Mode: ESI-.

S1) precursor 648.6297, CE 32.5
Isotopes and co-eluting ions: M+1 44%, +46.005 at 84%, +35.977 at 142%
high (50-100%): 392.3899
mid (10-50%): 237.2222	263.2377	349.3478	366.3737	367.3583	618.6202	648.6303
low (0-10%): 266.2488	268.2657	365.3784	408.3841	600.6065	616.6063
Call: Cer 42:1;O2, C42H83NO3, [M-H]- (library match). Only the total of carbons and double bonds is known. (ceramide). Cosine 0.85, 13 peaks. Retention time: 3.6 min.
Peak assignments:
  237.2222 C16H29O-
  263.2377 C18H31O-
  266.2488 C17H32NO-
  349.3478 C24H45O-
  366.3737 C24H48NO-
  367.3583 C24H47O2-
  392.3899 C26H50NO-
  408.3841 C26H50NO2-
  600.6065 C41H78NO- (loss of CH4O2)
  648.6303 C42H82NO3- (precursor)

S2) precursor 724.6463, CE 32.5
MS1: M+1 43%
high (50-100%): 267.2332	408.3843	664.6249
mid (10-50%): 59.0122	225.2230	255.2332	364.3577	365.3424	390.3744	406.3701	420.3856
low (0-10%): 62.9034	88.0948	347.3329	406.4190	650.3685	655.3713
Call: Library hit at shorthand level: Cer 42:1;O3 | C42H83NO4 | [M+CH3COO]-. Sum composition; the individual chains are not resolved. (ceramide). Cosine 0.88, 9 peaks. Retention time: 3.5 min.
Peak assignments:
  225.2230 C15H29O-
  255.2332 C16H31O2-
  267.2332 C17H31O2-
  364.3577 C24H46NO-
  365.3424 C24H45O2-
  390.3744 C26H48NO-
  408.3843 C26H50NO2-
  664.6249 C42H82NO4- (loss of C2H4O2)

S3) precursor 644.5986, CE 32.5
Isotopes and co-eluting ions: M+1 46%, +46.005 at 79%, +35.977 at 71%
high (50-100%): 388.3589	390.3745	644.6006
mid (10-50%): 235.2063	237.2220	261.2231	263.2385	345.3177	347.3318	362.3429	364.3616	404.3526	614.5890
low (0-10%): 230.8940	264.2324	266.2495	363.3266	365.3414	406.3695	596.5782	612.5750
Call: The ion is C42H78NO3-. Likely class: Sphingolipids. Confidence 1.00. Retention time: 3.5 min.
Peak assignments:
  235.2063 C16H27O-
  237.2220 C16H29O-
  261.2231 C18H29O-
  263.2385 C18H31O-
  266.2495 C17H32NO-
  347.3318 C24H43O-
  362.3429 C24H44NO-
  363.3266 C24H43O2-
  365.3414 C24H45O2-
  388.3589 C26H46NO-
  390.3745 C26H48NO-
  404.3526 C26H46NO2-
  406.3695 C26H48NO2-
  596.5782 C41H74NO- (loss of CH4O2)
  614.5890 C41H76NO2- (loss of CH2O)
  644.6006 C42H78NO3- (precursor)

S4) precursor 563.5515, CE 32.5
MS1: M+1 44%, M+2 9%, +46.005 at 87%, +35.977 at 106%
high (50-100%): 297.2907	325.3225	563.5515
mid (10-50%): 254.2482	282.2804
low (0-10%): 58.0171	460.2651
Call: Likely formula C36H72N2O2 ([M-H]-, ion C36H71N2O2-). Confidence 0.97. Retention time: 3.5 min.
Ranked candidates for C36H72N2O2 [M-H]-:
  N-[2-(hexadecanoylamino)ethyl]octadecanamide, CCCCCCCCCCCCCCCCCC(=O)NCCNC(=O)CCCCCCCCCCCCCCC: 46%
  none of these: 54%
Peak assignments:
  254.2482 C16H32NO-
  282.2804 C18H36NO-
  297.2907 C18H37N2O-
  325.3225 C20H41N2O-
  563.5515 C36H71N2O2- (precursor)

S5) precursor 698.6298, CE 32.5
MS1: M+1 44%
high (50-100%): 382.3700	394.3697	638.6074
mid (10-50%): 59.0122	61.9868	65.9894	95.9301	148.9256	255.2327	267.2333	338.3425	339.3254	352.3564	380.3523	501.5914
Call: The ion is C42H84NO6-. Likely class: Sphingolipids. Confidence 1.00. Retention time: 3.5 min.
Peak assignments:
  255.2327 C16H31O2-
  267.2333 C17H31O2-
  338.3425 C22H44NO-
  380.3523 C24H46NO2-
  394.3697 C25H48NO2-
  638.6074 C40H80NO4- (loss of C2H4O2)

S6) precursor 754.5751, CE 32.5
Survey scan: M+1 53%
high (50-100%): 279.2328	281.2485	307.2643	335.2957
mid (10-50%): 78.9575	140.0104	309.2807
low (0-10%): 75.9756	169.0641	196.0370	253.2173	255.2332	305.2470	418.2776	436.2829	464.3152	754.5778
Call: Likely formula C43H82NO7P ([M-H]-, ion C43H81NO7P-). Likely class: Glycerophospholipids. Confidence 0.95. Retention time: 3.4 min.
Peak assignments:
  140.0104 C6H4O4-•
  196.0370 C5H11NO5P-
  253.2173 C16H29O2-
  255.2332 C16H31O2-
  279.2328 C18H31O2-
  281.2485 C18H33O2-
  307.2643 C20H35O2-
  335.2957 C22H39O2-
  436.2829 C21H43NO6P-
  464.3152 C23H47NO6P-
  754.5778 C43H81NO7P- (precursor)

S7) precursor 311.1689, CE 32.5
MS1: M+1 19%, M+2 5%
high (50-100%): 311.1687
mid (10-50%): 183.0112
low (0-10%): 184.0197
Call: Likely formula C17H28O3S ([M-H]-, ion C17H27O3S-). Likely class: Benzene and substituted derivatives. Confidence 0.99. Retention time: 4.0 min.
Ranked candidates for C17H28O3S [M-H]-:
  4-undecan-3-ylbenzenesulfonic acid, CCCCCCCCC(CC)c1ccc(S(=O)(=O)O)cc1: 13%
  4-undecan-6-ylbenzenesulfonic acid, CCCCCC(CCCCC)c1ccc(S(=O)(=O)O)cc1: 11%
  C11-LAS, CCCCCCC(CCCC)c1ccc(S(=O)(=O)O)cc1: 7%
  4-undecan-2-ylbenzenesulfonic acid, CCCCCCCCCC(C)c1ccc(S(=O)(=O)O)cc1: 7%
  none of these: 62%
Peak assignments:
  183.0112 C8H7O3S- (loss of C9H20)
  311.1687 C17H27O3S- (precursor)

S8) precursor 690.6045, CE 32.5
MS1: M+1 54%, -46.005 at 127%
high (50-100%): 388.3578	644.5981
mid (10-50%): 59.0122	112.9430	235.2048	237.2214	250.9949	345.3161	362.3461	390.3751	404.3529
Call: The ion is C43H80NO5-. Likely class: Sphingolipids. Confidence 0.96. Retention time: 3.5 min.
Peak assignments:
  237.2214 C16H29O-
  345.3161 C24H41O-
  388.3578 C26H46NO-
  404.3529 C26H46NO2-
  644.5981 C42H78NO3- (loss of CH2O2)

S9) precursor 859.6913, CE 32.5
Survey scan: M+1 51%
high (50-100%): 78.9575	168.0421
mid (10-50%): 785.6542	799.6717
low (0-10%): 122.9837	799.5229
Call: Fragments are those of a sphingomyelin. Mass fits SM 42:1;O2, C47H95N2O6P, as [M+HCOO]-. Retention time: 3.5 min.
Peak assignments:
  168.0421 C4H11NO4P-
  785.6542 C45H90N2O6P- (loss of C3H6O2)

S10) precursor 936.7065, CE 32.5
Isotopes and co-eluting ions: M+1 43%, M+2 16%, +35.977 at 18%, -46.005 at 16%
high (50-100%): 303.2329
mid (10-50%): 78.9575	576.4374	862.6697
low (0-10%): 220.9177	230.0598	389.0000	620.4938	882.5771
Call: The ion is C54H99NO9P-. Likely class: Glycerophospholipids. Confidence 0.99. Retention time: 3.5 min.
Peak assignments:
  303.2329 C20H31O2-
  576.4374 C35H60O6-•
  862.6697 C51H93NO7P- (loss of C3H6O2)

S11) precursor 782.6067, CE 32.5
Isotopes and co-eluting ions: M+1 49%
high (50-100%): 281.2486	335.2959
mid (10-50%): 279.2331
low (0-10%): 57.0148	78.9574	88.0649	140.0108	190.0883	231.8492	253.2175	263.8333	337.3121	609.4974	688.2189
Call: Likely formula C45H86NO7P ([M-H]-, ion C45H85NO7P-). Likely class: Glycerophospholipids. Confidence 0.96. Retention time: 3.5 min.
Peak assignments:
  140.0108 C2H7NO4P-
  253.2175 C16H29O2-
  279.2331 C18H31O2-
  281.2486 C18H33O2-
  335.2959 C22H39O2-

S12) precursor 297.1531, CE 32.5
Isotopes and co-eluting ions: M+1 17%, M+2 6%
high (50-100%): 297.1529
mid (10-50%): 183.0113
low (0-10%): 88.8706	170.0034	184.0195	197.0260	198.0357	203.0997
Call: Likely formula C16H26O3S ([M-H]-, ion C16H25O3S-). Likely class: Benzene and substituted derivatives. Confidence 1.00. Retention time: 4.0 min.
Ranked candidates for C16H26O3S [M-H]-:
  4-decan-3-ylbenzenesulfonic acid, CCCCCCCC(CC)c1ccc(S(=O)(=O)O)cc1: 19%
  4-decan-2-ylbenzenesulfonic acid, CCCCCCCCC(C)c1ccc(S(=O)(=O)O)cc1: 7%
  4-decylbenzenesulfonic acid, CCCCCCCCCCc1ccc(S(=O)(=O)O)cc1: 5%
  4-decan-5-ylbenzenesulfonic acid, CCCCCC(CCCC)c1ccc(S(=O)(=O)O)cc1: 4%
  C10-LAS, CCCCCCC(CCC)c1ccc(S(=O)(=O)O)cc1: 4%
  none of these: 61%
Peak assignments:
  183.0113 C8H7O3S- (loss of C8H18)
  297.1529 C16H25O3S- (precursor)

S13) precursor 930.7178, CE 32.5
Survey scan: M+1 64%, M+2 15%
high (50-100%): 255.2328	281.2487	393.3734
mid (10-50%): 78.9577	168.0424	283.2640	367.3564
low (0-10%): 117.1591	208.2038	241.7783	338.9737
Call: Likely formula C50H98NO8P ([M+CH3COO]-, ion C52H101NO10P-). Likely class: Glycerophospholipids. Confidence 0.91. Retention time: 3.6 min.
Peak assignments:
  168.0424 C4H11NO4P-
  255.2328 C16H31O2-
  281.2487 C18H33O2-
  283.2640 C18H35O2-
  393.3734 C26H49O2-

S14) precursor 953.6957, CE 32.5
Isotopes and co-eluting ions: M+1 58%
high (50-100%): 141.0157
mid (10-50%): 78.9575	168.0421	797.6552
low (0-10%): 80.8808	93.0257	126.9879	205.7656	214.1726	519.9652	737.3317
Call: The ion is C51H99N2NaO10P-. Another ion of the same compound would help confirm this. Confidence 0.93. Retention time: 3.5 min.

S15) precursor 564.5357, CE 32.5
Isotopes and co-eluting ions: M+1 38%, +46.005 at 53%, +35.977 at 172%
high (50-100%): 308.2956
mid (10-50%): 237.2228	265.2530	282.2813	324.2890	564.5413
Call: [M-H]- of Cer 36:1;O2, C36H71NO3; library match, given at the level the spectrum supports. Belongs to ceramide. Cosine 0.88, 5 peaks. Retention time: 3.4 min.
Peak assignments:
  237.2228 C16H29O-
  265.2530 C18H33O-
  308.2956 C20H38NO-
  564.5413 C36H70NO3- (precursor)

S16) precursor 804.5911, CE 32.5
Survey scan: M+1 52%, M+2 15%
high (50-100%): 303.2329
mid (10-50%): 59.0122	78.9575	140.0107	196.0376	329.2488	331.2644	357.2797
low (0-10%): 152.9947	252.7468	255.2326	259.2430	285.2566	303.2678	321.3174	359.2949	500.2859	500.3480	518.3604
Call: Likely formula C47H84NO7P ([M-H]-, ion C47H83NO7P-). Likely class: Glycerophospholipids. Confidence 0.96. Retention time: 3.4 min.
Peak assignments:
  140.0107 C2H7NO4P-
  196.0376 C5H11NO5P-
  259.2430 C19H31-
  303.2329 C20H31O2-
  329.2488 C22H33O2-
  331.2644 C22H35O2-
  357.2797 C24H37O2-
  359.2949 C24H39O2-
  518.3604 C27H53NO6P-

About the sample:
Organism: Homo sapiens
MS platform: Thermo Q Exactive Orbitrap
Method: reversed-phase C18, negative mode
Clinical group: maple syrup urine disease
Material: whole blood
Extract: methanol
This injection: chromatography: Reversed phase; Phenomenex Kinetex C18 (30 x 2.1mm,1.7um); disease state: MSUD
Title: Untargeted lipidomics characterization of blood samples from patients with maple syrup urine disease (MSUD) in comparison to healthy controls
